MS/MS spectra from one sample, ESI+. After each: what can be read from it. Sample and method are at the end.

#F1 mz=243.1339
70.0655=3 C4H8N+
72.0812=2 C4H10N+
84.0446=71 C4H6NO+
86.0966=100 C5H12N+
87.0998=2
102.0916=6
116.0708=2 C5H10NO2+
127.0503=4
129.0661=8 C5H9N2O2+
132.1020=64 C6H14NO2+
141.0661=7
193.1381=3
197.1287=49 C10H17N2O2+
197.9914=2
198.1318=3
225.1242=2 C11H17N2O3+
243.1348=10 precursor
Result: Level 3: related to the [M+H]+ ion of Pyroglutamylvaline, CC(C)C(NC(=O)C1CCC(=O)N1)C(=O)O, with +CH2 (+14.0157 Da). So [M+H]+ of C11H18N2O4. Most simply one more CH2 (methylated form or homolog), position undetermined. The formula is firmer than the structure. RT 43 s.

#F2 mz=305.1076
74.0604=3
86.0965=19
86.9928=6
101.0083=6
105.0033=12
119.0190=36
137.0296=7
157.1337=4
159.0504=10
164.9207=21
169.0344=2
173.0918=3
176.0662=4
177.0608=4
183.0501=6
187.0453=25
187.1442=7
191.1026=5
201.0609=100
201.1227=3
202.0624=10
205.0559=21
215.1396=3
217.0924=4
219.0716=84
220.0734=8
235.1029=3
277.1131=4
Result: Unknown. RT 32 s.

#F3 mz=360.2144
70.0654=2
72.0811=44 C4H10N+
86.0966=100 C5H12N+
87.0999=2
102.0915=14 C5H12NO+
122.0968=2
123.1169=3
130.0503=2
148.0606=18 C5H10NO4+
185.1651=75 C10H21N2O+
186.1685=3
213.1600=30 C11H21N2O2+
247.1293=9 C10H19N2O5+
260.1137=4 C11H18NO6+
261.1440=4 C11H21N2O5+
Result: C16H30N3O6+; most likely C16H29N3O6 as [M+H]+. No structure assigned. Likely class: Polypeptides. Estimated probability 0.97. RT 38 s.
Structure candidates for C16H29N3O6 [M+H]+, most likely first: 48% Ile-Val-Glu, CCC(C)C(N)C(=O)NC(C(=O)NC(CCC(=O)O)C(=O)O)C(C)C; 6% Leu-Val-Glu, CC(C)CC(N)C(=O)NC(C(=O)NC(CCC(=O)O)C(=O)O)C(C)C; 4% Val-Ile-Glu, CCC(C)C(NC(=O)C(N)C(C)C)C(=O)NC(CCC(=O)O)C(=O)O; 42% other

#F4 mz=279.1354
56.0500=16
70.0655=16 C4H8N+
74.0603=30
84.0446=4 C4H6NO+
85.0398=2
86.0965=6 C5H12N+
91.0543=4 C7H7+
113.1074=6
114.0550=5 C5H8NO2+
116.0707=100 C5H10NO2+
117.0741=2
119.0493=6 C8H7O+
121.0650=2 C8H9O+
136.0758=95 C8H10NO+
137.0794=4
141.1023=26
147.0442=4 C9H7O2+
169.1337=19
187.1078=9
197.1287=5
215.1393=67
216.1426=3
233.1318=15
257.0171=3
261.1262=4
262.1082=5 C14H16NO4+
279.1354=25 precursor
Result: Tentative: tyrosyl-proline (C14H18N2O4, [M+H]+), c1cc(O)ccc1CC(N)C(=O)N1CCCC1C(=O)O, or a close isomer. Belongs to Organic acids and derivatives > Carboxylic acids and derivatives. RT 40 s.

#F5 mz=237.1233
72.0812=6 C4H10N+
84.0811=2
84.9599=8
86.0967=5 C5H12N+
87.0442=4
102.0551=7 C4H8NO2+
120.0809=100 C8H10N+
121.0841=4
129.1021=4
132.0813=4
136.0759=4 C8H10NO+
154.9326=3
172.9429=14
190.9534=12
192.1023=15 C11H14NO2+
195.9582=9
213.9238=2
213.9697=4
214.9045=7
237.1229=7 precursor
Result: C12H17N2O3+; most likely C12H16N2O3 as [M+H]+. No structure assigned. Likely class: Carboxylic acids and derivatives. Estimated probability 0.95. RT 43 s.

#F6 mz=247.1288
56.0500=9 C3H6N+
69.0702=13 C5H9+
70.0655=5 C4H8N+
86.0966=100 C5H12N+
87.0554=16 C3H7N2O+
88.0394=55 C3H6NO2+
98.0237=6 C4H4NO2+
104.0529=25
110.0238=14 C5H4NO2+
113.1074=6 C6H13N2+
116.0707=38 C5H10NO2+
124.0393=4 C6H6NO2+
132.1020=80 C6H14NO2+
141.1023=47 C7H13N2O+
155.1180=5 C8H15N2O+
156.1020=8 C8H14NO2+
166.0864=52 C9H12NO2+
167.0900=6
169.0974=5 C8H13N2O2+
183.1129=14 C9H15N2O2+
184.0970=5 C9H14NO3+
187.1080=34 C8H15N2O3+
200.1397=6
201.1235=63 C9H17N2O3+
212.0919=44 C10H14NO4+
213.0951=6
229.1185=15 C10H17N2O4+
247.1292=11 precursor
Result: [M+H]+ of aspartylleucine (C10H18N2O5); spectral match. C(=O)(O)C(CC(C)C)NC(=O)C(N)CC(=O)O Stereochemistry is not determined. Class: Organic acids and derivatives / Carboxylic acids and derivatives. RT 36 s.

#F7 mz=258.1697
58.0656=86 C3H8N+
70.0655=5 C4H8N+
72.0810=6 C4H10N+
80.9480=3
81.0700=7 C6H9+
84.0809=8 C5H10N+
84.9596=2
86.0966=9 C5H12N+
116.0707=5 C5H10NO2+
123.1169=34 C9H15+
127.1233=6
128.0706=4 C6H10NO2+
140.1433=4 C9H18N+
189.0073=8
207.0175=5
234.9612=3
258.1698=100 precursor
Result: C13H24NO4+; most likely C13H23NO4 as [M+H]+. No structure assigned. Estimated probability 0.95. RT 41 s.
Structure candidates for C13H23NO4 [M+H]+, most likely first: 39% 4-oxo-4-(2,2,6,6-tetramethylpiperidin-4-yl)oxybutanoic acid, CC1(C)CC(OC(=O)CCC(=O)O)CC(C)(C)N1; 7% COC(=O)CC(=O)OC1CC(C)(C)NC(C)(C)C1; 54% other

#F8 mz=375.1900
70.0655=28 C4H8N+
72.0813=25 C4H10N+
80.9477=7
83.0605=6 C4H7N2+
84.0446=44 C4H6NO+
86.0966=100 C5H12N+
87.0553=8 C3H7N2O+
88.0396=18 C3H6NO2+
102.0551=27 C4H8NO2+
116.0704=8 C5H10NO2+
132.1021=26 C6H14NO2+
133.0611=19 C4H9N2O3+
166.0528=9
180.1030=18 C10H14NO2+
181.0615=9 C8H9N2O3+
197.1289=7 C10H17N2O2+
199.0717=8 C8H11N2O4+
201.1247=9 C9H17N2O3+
209.0566=8
216.0986=11 C8H14N3O4+
226.0829=30 C9H12N3O4+
227.0667=10 C9H11N2O5+
244.0938=30 C9H14N3O5+
263.1065=33
294.1449=18 C14H20N3O4+
329.1034=6
357.1758=8 C15H25N4O6+
358.1043=20
Result: C15H27N4O7+; most likely C15H26N4O7 as [M+H]+. No structure assigned. Estimated probability 0.94. RT 45 s.

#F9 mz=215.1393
55.0547=3 C4H7+
70.0655=10 C4H8N+ pyrrolinium (proline/pyrrolidine immonium)
72.0811=52 C4H10N+ valine immonium
116.0707=100 C5H10NO2+ (piece *N1CCCC1C(=O)O)
117.0741=3
215.1395=9 precursor
Result: Valylproline, C10H18N2O3, [M+H]+, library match (level 2). SMILES CC(C)C(N)C(=O)N1CCCC1C(=O)O. (Organic acids and derivatives > Carboxylic acids and derivatives). RT 34 s.

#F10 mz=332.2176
72.0811=26 C4H10N+
84.0446=9 C4H6NO+
86.0966=100 C5H12N+
87.0999=4
90.0550=5 C3H8NO2+
98.0601=5 C5H8NO+
102.0551=7 C4H8NO2+
116.0706=9 C5H10NO2+
120.0656=3
130.0499=7 C5H8NO3+
144.0658=4
148.0605=6 C5H10NO4+
158.0810=4 C7H12NO3+
159.0921=2
162.0762=9 C6H12NO4+
185.1650=41 C10H21N2O+
186.0762=3
186.1685=2
197.1284=5 C10H17N2O2+
199.1809=5 C11H23N2O+
201.0871=6 C8H13N2O4+
201.1233=3
213.1599=15 C11H21N2O2+
215.1392=12 C10H19N2O3+
219.1342=3
243.1337=6 C11H19N2O4+
314.2079=2
Result: C15H30N3O5+; most likely C15H29N3O5 as [M+H]+. No structure assigned. Likely class: Polypeptides. Estimated probability 0.96. RT 40 s.
Structure candidates for C15H29N3O5 [M+H]+, most likely first: 9% Leu-Val-Thr, CC(C)CC(N)C(=O)NC(C(=O)NC(C(=O)O)C(C)O)C(C)C; 5% Val-Leu-Thr, CC(C)CC(NC(=O)C(N)C(C)C)C(=O)NC(C(=O)O)C(C)O; 4% Ile-Val-Thr, CCC(C)C(N)C(=O)NC(C(=O)NC(C(=O)O)C(C)O)C(C)C; 82% other

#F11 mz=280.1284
70.0657=10
72.0811=7
87.0554=42 C3H7N2O+
91.0542=19 C7H7+ benzyl/tropylium
104.0529=12
116.0707=27
120.0808=55 C8H10N+ phenylalanine immonium
128.0709=9 C6H10NO2+
130.0653=5 C9H8N+
131.0492=13 C9H7O+
136.0755=18
149.0239=5 C8H5O3+
149.0598=7 C9H9O2+ (piece *C(Cc1ccccc1)C(=O)O)
164.9209=4
166.0863=33 C9H12NO2+ (piece *NC(Cc1ccccc1)C(=O)O)
172.0759=9 C11H10NO+
175.0867=68 C10H11N2O+
182.0609=10 C12H8NO+
200.0708=100 C12H10NO2+
201.0744=4
215.1398=9
217.0982=10 C12H13N2O2+
221.0927=43 C11H13N2O3+ (piece *C(N)C(=O)NC(Cc1ccccc1)C(=O)O)
228.0659=8
234.1243=13 C12H16N3O2+
245.0932=9 C13H13N2O3+
246.0762=63
263.1022=23 C13H15N2O4+
Result: asparaginyl-phenylalanine, C13H17N3O4, [M+H]+, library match (level 2). SMILES NC(=O)CC(N)C(=O)NC(Cc1ccccc1)C(=O)O. Compound class: Carboxylic acids and derivatives. RT 46 s.

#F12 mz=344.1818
70.0655=100 C4H8N+
72.0811=16 C4H10N+
86.0966=78 C5H12N+
87.0999=5
104.0530=4
116.0707=99 C5H10NO2+
118.0864=4 C5H12NO2+
138.0915=4 C8H12NO+
181.0499=13 C9H9O4+
182.0533=4
182.1295=5 C9H16N3O+
183.1129=25 C9H15N2O2+
183.1492=11 C10H19N2O+
196.0603=9 C9H10NO4+
197.0632=4
200.1392=9 C9H18N3O2+
201.1235=15 C9H17N2O3+
211.1079=8 C10H15N2O3+
211.1437=9 C11H19N2O2+
213.0878=7 C9H13N2O4+
213.1243=4 C10H17N2O3+
225.1208=8
228.1345=25 C10H18N3O3+
229.1183=6 C10H17N2O4+
230.1140=11 C9H16N3O4+
231.0977=88 C9H15N2O5+
232.1019=5
344.1845=12 precursor
Result: C15H26N3O6+; most likely C15H25N3O6 as [M+H]+. No structure assigned. Likely class: Polypeptides. Estimated probability 0.96. RT 38 s.
Structure candidates for C15H25N3O6 [M+H]+, most likely first: 49% Ile-Asp-Pro, CCC(C)C(N)C(=O)NC(CC(=O)O)C(=O)N1CCCC1C(=O)O; 11% Leu-Asp-Pro, CC(C)CC(N)C(=O)NC(CC(=O)O)C(=O)N1CCCC1C(=O)O; 40% other

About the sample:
Source given for the study: environmental samples
MS platform: Q Exactive
Preparation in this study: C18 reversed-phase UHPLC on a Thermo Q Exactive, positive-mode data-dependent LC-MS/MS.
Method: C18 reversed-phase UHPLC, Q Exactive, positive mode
Dataset: EMP 500 Metabolomics
Keywords: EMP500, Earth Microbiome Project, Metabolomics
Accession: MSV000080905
